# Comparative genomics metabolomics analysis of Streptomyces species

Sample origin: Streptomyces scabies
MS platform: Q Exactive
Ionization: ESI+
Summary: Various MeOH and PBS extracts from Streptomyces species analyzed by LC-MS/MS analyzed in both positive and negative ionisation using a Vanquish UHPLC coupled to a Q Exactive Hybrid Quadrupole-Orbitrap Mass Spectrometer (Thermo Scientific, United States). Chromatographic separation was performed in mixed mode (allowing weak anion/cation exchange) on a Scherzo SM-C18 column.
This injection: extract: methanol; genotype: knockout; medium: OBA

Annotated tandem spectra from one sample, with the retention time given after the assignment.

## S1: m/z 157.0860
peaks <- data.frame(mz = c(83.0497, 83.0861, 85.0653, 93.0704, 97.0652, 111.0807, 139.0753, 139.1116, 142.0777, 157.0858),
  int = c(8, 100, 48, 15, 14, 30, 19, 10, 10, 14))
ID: Ion formula C8H13O3+; adduct and structure open. (p = 1.00). Observed at 522 s.
Peak formulas, by exact mass: 157.0858 = C8H13O3+ precursor; 139.0753 = C8H11O2+ loss of H2O; 111.0807 = C7H11O+ loss of CH2O2; 97.0652 = C6H9O+ loss of C2H4O2; 93.0704 = C7H9+ loss of CH2O2 + H2O; 85.0653 = C5H9O+ loss of C3H4O2; 83.0861 = C6H11+ loss of C2H2O3; 83.0497 = C5H7O+ loss of C3H6O2

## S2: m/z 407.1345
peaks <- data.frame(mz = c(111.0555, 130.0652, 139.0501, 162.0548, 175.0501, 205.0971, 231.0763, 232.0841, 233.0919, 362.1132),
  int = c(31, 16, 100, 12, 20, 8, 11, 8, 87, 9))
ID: Ion C21H19N4O5+, likely [M+H]+ of C21H18N4O5; structure open. (p = 0.99). Observed at 586 s.
Peak formulas, by exact mass: 362.1132 = C20H16N3O4+ loss of CH3NO; 233.0919 = C12H13N2O3+; 231.0763 = C12H11N2O3+; 205.0971 = C11H13N2O2+; 175.0501 = C9H7N2O2+; 162.0548 = C9H8NO2+; 139.0501 = C6H7N2O2+; 130.0652 = C9H8N+; 111.0555 = C5H7N2O+

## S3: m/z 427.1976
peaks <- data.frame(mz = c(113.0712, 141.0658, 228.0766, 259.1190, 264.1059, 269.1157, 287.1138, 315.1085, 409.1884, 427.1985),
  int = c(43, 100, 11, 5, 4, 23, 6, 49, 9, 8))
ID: Ion C22H27N4O5+, likely [M+H]+ of C22H26N4O5; structure open. (p = 0.91). Observed at 534 s.
Peak formulas, by exact mass: 427.1985 = C22H27N4O5+ precursor; 409.1884 = C22H25N4O4+ loss of H2O; 315.1085 = C15H15N4O4+; 287.1138 = C14H15N4O3+; 269.1157 = C15H15N3O2+•; 259.1190 = C13H15N4O2+; 228.0766 = C12H10N3O2+; 141.0658 = C6H9N2O2+; 113.0712 = C5H9N2O+

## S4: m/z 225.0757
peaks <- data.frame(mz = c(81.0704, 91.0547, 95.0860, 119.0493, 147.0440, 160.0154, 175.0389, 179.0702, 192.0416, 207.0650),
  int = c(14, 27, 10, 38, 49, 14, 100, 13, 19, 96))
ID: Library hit: Sinapic acid; C11H12O5; [M+H]+; COc1cc(C=CC(=O)O)cc(OC)c1O. Class: Phenylpropanoids and polyketides > Cinnamic acids and derivatives. Observed at 550 s.
Peak formulas, by exact mass: 207.0650 = C11H11O4+ loss of H2O; 192.0416 = C10H8O4+•; 179.0702 = C10H11O3+ loss of CH2O2; 175.0389 = C10H7O3+ loss of CH6O2; 147.0440 = C9H7O2+ coumaroyl acylium; 119.0493 = C8H7O+; 91.0547 = C7H7+ benzyl/tropylium

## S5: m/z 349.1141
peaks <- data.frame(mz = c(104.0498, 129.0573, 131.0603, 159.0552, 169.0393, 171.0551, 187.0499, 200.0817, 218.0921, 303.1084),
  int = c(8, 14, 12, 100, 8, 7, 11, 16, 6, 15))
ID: Ion C15H17N4O6+, likely [M+H]+ of C15H16N4O6; structure open. (p = 0.94). Observed at 584 s.
Peak formulas, by exact mass: 303.1084 = C14H15N4O4+ loss of CH2O2; 218.0921 = C11H12N3O2+; 200.0817 = C11H10N3O+; 187.0499 = C10H7N2O2+; 171.0551 = C10H7N2O+; 159.0552 = C9H7N2O+; 131.0603 = C8H7N2+; 129.0573 = C9H7N+•; 104.0498 = C7H6N+

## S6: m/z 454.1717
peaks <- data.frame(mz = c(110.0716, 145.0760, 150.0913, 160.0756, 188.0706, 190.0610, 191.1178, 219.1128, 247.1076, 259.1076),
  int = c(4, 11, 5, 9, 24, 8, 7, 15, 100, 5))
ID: Level 3: related to the [M+H]+ ion of 3,4-Dihydroxyphenyl-thaxtomin A, CN1C(=O)C(O)(Cc2ccc(O)c(O)c2)N(C)C(=O)C1Cc1c[nH]c2cccc([N+](=O)[O-])c12, with +HN -O (-0.9840 Da). Likely C22H23N5O6, observed as [M+H]+. Treat the relationship as a lead only. Observed at 540 s.
Peak formulas, by exact mass: 259.1076 = C14H15N2O3+; 247.1076 = C13H15N2O3+; 219.1128 = C12H15N2O2+; 191.1178 = C11H15N2O+; 190.0610 = C9H8N3O2+; 188.0706 = C11H10NO2+; 160.0756 = C10H10NO+; 150.0913 = C9H12NO+

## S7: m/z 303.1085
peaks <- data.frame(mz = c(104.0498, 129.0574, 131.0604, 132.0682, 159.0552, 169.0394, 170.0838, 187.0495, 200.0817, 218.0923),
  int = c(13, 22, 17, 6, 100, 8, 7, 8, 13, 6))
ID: Ion C14H15N4O4+, likely [M+H]+ of C14H14N4O4; structure open. (p = 0.85). Observed at 587 s.
Peak formulas, by exact mass: 218.0923 = C11H12N3O2+ loss of C3H3NO2; 200.0817 = C11H10N3O+; 187.0495 = C10H7N2O2+; 159.0552 = C9H7N2O+; 131.0604 = C8H7N2+; 129.0574 = C9H7N+•; 104.0498 = C7H6N+

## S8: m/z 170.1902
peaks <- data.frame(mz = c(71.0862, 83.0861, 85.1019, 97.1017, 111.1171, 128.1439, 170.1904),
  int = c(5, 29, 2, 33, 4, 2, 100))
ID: Ion formula C11H24N+; adduct and structure open. (p = 1.00). Observed at 587 s.
Peak formulas, by exact mass: 170.1904 = C11H24N+ precursor; 128.1439 = C8H18N+ loss of C3H6; 111.1171 = C8H15+ loss of C3H9N; 97.1017 = C7H13+ loss of C4H11N; 85.1019 = C6H13+ loss of C5H11N; 83.0861 = C6H11+ loss of C5H13N; 71.0862 = C5H11+ loss of C6H13N

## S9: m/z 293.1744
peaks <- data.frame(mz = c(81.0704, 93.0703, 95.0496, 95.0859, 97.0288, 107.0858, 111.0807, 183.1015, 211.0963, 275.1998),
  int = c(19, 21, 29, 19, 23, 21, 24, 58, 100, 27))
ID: Ion formula C17H25O4+; adduct and structure open. (p = 0.99). Observed at 584 s.
Peak formulas, by exact mass: 211.0963 = C11H15O4+ loss of C6H10; 183.1015 = C10H15O3+; 111.0807 = C7H11O+; 107.0858 = C8H11+; 97.0288 = C5H5O2+; 95.0859 = C7H11+; 95.0496 = C6H7O+; 93.0703 = C7H9+; 81.0704 = C6H9+

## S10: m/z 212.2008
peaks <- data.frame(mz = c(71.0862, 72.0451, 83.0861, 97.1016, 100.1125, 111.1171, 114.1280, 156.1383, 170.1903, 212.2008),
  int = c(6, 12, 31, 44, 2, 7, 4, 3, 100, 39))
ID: Ion C13H26NO+, likely [M+H]+ of C13H25NO; structure open. (p = 0.92). Observed at 586 s.
Peak formulas, by exact mass: 212.2008 = C13H26NO+ precursor; 170.1903 = C11H24N+ loss of C2H2O; 114.1280 = C7H16N+ loss of C6H10O; 111.1171 = C8H15+; 97.1016 = C7H13+; 83.0861 = C6H11+; 72.0451 = C3H6NO+; 71.0862 = C5H11+
Chance of each structure for C13H25NO [M+H]+: N-undec-10-enylacetamide, C=CCCCCCCCCCNC(C)=O: 0.45; other: 0.55

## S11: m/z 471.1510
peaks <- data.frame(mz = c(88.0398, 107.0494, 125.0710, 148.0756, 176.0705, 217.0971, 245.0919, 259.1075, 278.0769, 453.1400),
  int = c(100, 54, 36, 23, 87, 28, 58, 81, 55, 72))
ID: Ion C22H23N4O8+, likely [M+H]+ of C22H22N4O8; structure open. Likely class: Carboxylic acids and derivatives. (p = 0.96). Observed at 536 s.
Peak formulas, by exact mass: 453.1400 = C22H21N4O7+ loss of H2O; 278.0769 = C12H12N3O5+; 259.1075 = C14H15N2O3+; 245.0919 = C13H13N2O3+; 217.0971 = C12H13N2O2+; 176.0705 = C10H10NO2+; 148.0756 = C9H10NO+; 125.0710 = C6H9N2O+; 107.0494 = C7H7O+; 88.0398 = C3H6NO2+

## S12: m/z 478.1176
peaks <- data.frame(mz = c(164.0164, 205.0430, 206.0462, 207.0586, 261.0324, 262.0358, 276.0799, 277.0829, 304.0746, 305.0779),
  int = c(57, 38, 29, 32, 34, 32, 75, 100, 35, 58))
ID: Ion formula C23H20N5O5S+; adduct and structure open. Another ion of the same compound would help confirm this. (p = 0.94). Observed at 576 s.
Peak formulas, by exact mass: 277.0829 = C13H13N2O5+; 276.0799 = C13H14N3O2S+; 207.0586 = C10H11N2OS+; 205.0430 = C10H9N2OS+; 164.0164 = C8H6NOS+

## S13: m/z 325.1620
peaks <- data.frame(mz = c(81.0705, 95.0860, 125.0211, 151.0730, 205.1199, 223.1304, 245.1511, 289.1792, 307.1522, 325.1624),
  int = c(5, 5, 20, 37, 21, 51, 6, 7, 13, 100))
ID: Ion C15H26NaO6+, likely [M+Na]+ of C15H26O6; structure open. (p = 0.92). Observed at 541 s.
Peak formulas, by exact mass: 325.1624 = C15H26NaO6+ precursor; 307.1522 = C15H24NaO5+ loss of H2O; 245.1511 = C14H22NaO2+ loss of CH4O4; 223.1304 = C11H20NaO3+; 205.1199 = C11H18NaO2+; 151.0730 = C7H12NaO2+; 125.0211 = C4H6NaO3+; 95.0860 = C7H11+; 81.0705 = C6H9+

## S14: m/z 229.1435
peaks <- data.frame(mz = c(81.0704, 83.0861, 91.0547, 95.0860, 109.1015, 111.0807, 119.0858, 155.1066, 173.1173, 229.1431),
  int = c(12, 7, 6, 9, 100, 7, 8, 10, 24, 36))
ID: Ion C12H21O4+, likely [M+H]+ of C12H20O4; structure open. (p = 0.92). Observed at 575 s.
Peak formulas, by exact mass: 229.1431 = C12H21O4+ precursor; 173.1173 = C9H17O3+ loss of C3H4O; 155.1066 = C9H15O2+ loss of C3H6O2; 119.0858 = C9H11+; 111.0807 = C7H11O+; 109.1015 = C8H13+; 95.0860 = C7H11+; 91.0547 = C7H7+; 83.0861 = C6H11+; 81.0704 = C6H9+

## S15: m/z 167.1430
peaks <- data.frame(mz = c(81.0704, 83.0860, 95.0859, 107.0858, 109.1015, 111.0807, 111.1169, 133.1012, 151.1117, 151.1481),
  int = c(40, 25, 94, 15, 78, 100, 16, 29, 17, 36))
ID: Ion C11H19O+, likely [M+H]+ of C11H18O; structure open. (p = 0.86). Observed at 574 s.
Peak formulas, by exact mass: 151.1117 = C10H15O+ loss of CH4; 133.1012 = C10H13+ loss of CH6O; 111.1169 = C8H15+ loss of C3H4O; 111.0807 = C7H11O+ loss of C4H8; 109.1015 = C8H13+ loss of C3H6O; 107.0858 = C8H11+ loss of C3H8O; 95.0859 = C7H11+ loss of C4H8O; 83.0860 = C6H11+ loss of C5H8O; 81.0704 = C6H9+ loss of C5H10O
Chance of each structure for C11H18O [M+H]+: 2-(4-methylcyclohex-3-en-1-yl)but-3-en-2-ol, C=CC(C)(O)C1CC=C(C)CC1: 0.19; 3-[(1S)-4-methylcyclohex-3-en-1-yl]but-2-en-1-ol, CC1=CCC(C(C)=CCO)CC1: 0.05; other: 0.76

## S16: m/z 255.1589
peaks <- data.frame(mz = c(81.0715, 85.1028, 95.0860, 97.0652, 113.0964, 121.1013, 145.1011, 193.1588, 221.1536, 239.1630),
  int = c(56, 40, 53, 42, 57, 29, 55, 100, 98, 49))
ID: Ion formula C14H23O4+; adduct and structure open. (p = 1.00). Observed at 579 s.
Peak formulas, by exact mass: 193.1588 = C13H21O+ loss of CH2O3; 145.1011 = C11H13+; 121.1013 = C9H13+; 113.0964 = C7H13O+; 97.0652 = C6H9O+; 95.0860 = C7H11+

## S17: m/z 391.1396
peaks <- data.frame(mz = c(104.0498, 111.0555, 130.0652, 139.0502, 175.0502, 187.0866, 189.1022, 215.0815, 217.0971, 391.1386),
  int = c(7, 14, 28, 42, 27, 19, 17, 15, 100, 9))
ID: Ion C21H19N4O4+, likely [M+H]+ of C21H18N4O4; structure open. Likely class: Carboxylic acids and derivatives. (p = 0.85). Observed at 586 s.
Peak formulas, by exact mass: 391.1386 = C21H19N4O4+ precursor; 217.0971 = C12H13N2O2+; 215.0815 = C12H11N2O2+; 189.1022 = C11H13N2O+; 187.0866 = C11H11N2O+; 175.0502 = C9H7N2O2+; 139.0502 = C6H7N2O2+; 130.0652 = C9H8N+; 111.0555 = C5H7N2O+; 104.0498 = C7H6N+

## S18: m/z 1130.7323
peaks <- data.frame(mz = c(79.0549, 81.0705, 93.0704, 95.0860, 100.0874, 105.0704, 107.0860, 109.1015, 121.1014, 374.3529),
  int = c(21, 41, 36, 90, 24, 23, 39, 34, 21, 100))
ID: Ion C58H104N3O18+, likely [M+H]+ of C58H103N3O18; structure open. Likely class: Macrolides and analogues. (p = 0.96). Observed at 566 s.
Peak formulas, by exact mass: 374.3529 = C24H44N3+; 121.1014 = C9H13+; 109.1015 = C8H13+; 107.0860 = C8H11+; 105.0704 = C8H9+; 100.0874 = C4H10N3+; 95.0860 = C7H11+; 93.0704 = C7H9+; 81.0705 = C6H9+; 79.0549 = C6H7+

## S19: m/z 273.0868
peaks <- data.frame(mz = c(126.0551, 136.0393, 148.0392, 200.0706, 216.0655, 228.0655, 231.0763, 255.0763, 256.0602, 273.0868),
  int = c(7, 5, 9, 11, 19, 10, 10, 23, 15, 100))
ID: Ion C14H13N2O4+, likely [M+H]+ of C14H12N2O4; structure open. (p = 0.95). Observed at 532 s.
Peak formulas, by exact mass: 273.0868 = C14H13N2O4+ precursor; 256.0602 = C14H10NO4+ loss of NH3; 255.0763 = C14H11N2O3+ loss of H2O; 231.0763 = C12H11N2O3+ loss of C2H2O; 228.0655 = C13H10NO3+ loss of CH3NO; 216.0655 = C12H10NO3+ loss of C2H3NO; 200.0706 = C12H10NO2+ loss of C2H3NO2; 148.0392 = C8H6NO2+; 136.0393 = C7H6NO2+; 126.0551 = C6H8NO2+

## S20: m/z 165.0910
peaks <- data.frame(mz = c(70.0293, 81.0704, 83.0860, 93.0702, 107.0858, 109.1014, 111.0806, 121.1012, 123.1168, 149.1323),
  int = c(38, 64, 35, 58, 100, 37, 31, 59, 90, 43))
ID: Ion formula C10H13O2+; adduct and structure open. (p = 1.00). Observed at 529 s.
Peak formulas, by exact mass: 121.1012 = C9H13+ loss of CO2; 111.0806 = C7H11O+ loss of C3H2O; 109.1014 = C8H13+ loss of C2O2; 107.0858 = C8H11+ loss of C2H2O2; 93.0702 = C7H9+ loss of C3H4O2; 83.0860 = C6H11+ loss of C4H2O2; 81.0704 = C6H9+ loss of C4H4O2
Chance of each structure for C10H12O2 [M+H]+: Eugenol, C=CCc1ccc(O)c(OC)c1: 0.06; 1-phenylethyl acetate, CC(=O)OC(C)c1ccccc1: 0.05; Benzyl propionate, CCC(=O)OCc1ccccc1: 0.03; other: 0.86

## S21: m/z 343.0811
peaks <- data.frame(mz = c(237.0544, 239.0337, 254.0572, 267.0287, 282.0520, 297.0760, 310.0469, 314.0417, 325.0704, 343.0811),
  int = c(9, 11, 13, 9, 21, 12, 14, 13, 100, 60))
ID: Ion C18H15O7+, likely [M+H]+ of C18H14O7; structure open. (p = 0.97). Observed at 552 s.
Peak formulas, by exact mass: 343.0811 = C18H15O7+ precursor; 325.0704 = C18H13O6+ loss of H2O; 314.0417 = C16H10O7+•; 310.0469 = C17H10O6+•; 297.0760 = C17H13O5+ loss of CH2O2; 282.0520 = C16H10O5+•; 254.0572 = C15H10O4+•; 237.0544 = C15H9O3+

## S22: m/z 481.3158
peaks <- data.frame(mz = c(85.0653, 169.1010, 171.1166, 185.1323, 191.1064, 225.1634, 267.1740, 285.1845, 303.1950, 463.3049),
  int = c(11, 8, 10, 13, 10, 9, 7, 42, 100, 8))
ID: Ion formula C27H45O7+; adduct and structure open. Likely class: Steroids and steroid derivatives. (p = 1.00). Observed at 587 s.
Peak formulas, by exact mass: 463.3049 = C27H43O6+ loss of H2O; 303.1950 = C19H27O3+; 225.1634 = C17H21+; 191.1064 = C12H15O2+; 185.1323 = C14H17+; 171.1166 = C13H15+; 169.1010 = C13H13+; 85.0653 = C5H9O+

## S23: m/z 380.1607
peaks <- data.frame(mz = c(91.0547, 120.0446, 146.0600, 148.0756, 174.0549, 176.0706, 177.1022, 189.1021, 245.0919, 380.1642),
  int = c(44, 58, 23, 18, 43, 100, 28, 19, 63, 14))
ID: Tentative composition C21H22N3O4+. (p = 0.51). Observed at 561 s.
Peak formulas, by exact mass: 380.1642 = C21H22N3O4+ precursor; 245.0919 = C13H13N2O3+; 189.1021 = C11H13N2O+; 177.1022 = C10H13N2O+; 176.0706 = C10H10NO2+; 174.0549 = C10H8NO2+; 148.0756 = C9H10NO+; 146.0600 = C9H8NO+; 120.0446 = C7H6NO+; 91.0547 = C7H7+

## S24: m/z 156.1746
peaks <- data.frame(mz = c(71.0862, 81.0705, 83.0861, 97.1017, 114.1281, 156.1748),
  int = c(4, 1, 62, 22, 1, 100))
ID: Ion formula C10H22N+; adduct and structure open. (p = 1.00). Observed at 563 s.
Peak formulas, by exact mass: 156.1748 = C10H22N+ precursor; 97.1017 = C7H13+ loss of C3H9N; 83.0861 = C6H11+ loss of C4H11N; 71.0862 = C5H11+ loss of C5H11N

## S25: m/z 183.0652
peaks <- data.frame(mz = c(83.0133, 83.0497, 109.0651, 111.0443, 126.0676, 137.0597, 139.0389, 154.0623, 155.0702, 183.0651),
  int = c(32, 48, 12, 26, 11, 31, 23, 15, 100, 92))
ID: Ion formula C9H11O4+; adduct and structure open. (p = 1.00). Observed at 550 s.
Peak formulas, by exact mass: 183.0651 = C9H11O4+ precursor; 155.0702 = C8H11O3+ loss of CO; 154.0623 = C8H10O3+•; 139.0389 = C7H7O3+ loss of C2H4O; 137.0597 = C8H9O2+ loss of CH2O2; 111.0443 = C6H7O2+ loss of C3H4O2; 109.0651 = C7H9O+ loss of C2H2O3; 83.0497 = C5H7O+; 83.0133 = C4H3O2+

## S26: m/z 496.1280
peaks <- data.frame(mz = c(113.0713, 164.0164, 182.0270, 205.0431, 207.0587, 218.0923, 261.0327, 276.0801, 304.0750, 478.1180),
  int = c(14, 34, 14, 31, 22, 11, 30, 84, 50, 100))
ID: Ion C23H22N5O6S+, likely [M+H]+ of C23H21N5O6S; structure open. Likely class: Carboxylic acids and derivatives. (p = 0.96). Observed at 576 s.
Peak formulas, by exact mass: 478.1180 = C23H20N5O5S+ loss of H2O; 304.0750 = C14H14N3O3S+; 276.0801 = C13H14N3O2S+; 261.0327 = C12H9N2O3S+; 218.0923 = C11H12N3O2+; 207.0587 = C10H11N2OS+; 205.0431 = C10H9N2OS+; 182.0270 = C8H8NO2S+; 164.0164 = C8H6NOS+; 113.0713 = C5H9N2O+

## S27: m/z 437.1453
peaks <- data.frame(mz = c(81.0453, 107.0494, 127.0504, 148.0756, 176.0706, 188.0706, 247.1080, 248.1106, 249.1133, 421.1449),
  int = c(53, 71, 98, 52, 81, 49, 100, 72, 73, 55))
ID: Ion C22H21N4O6+, likely [M+H]+ of C22H20N4O6; structure open. (p = 0.92). Observed at 534 s.
Peak formulas, by exact mass: 247.1080 = C13H15N2O3+; 188.0706 = C11H10NO2+; 176.0706 = C10H10NO2+; 148.0756 = C9H10NO+; 127.0504 = C5H7N2O2+; 107.0494 = C7H7O+; 81.0453 = C4H5N2+
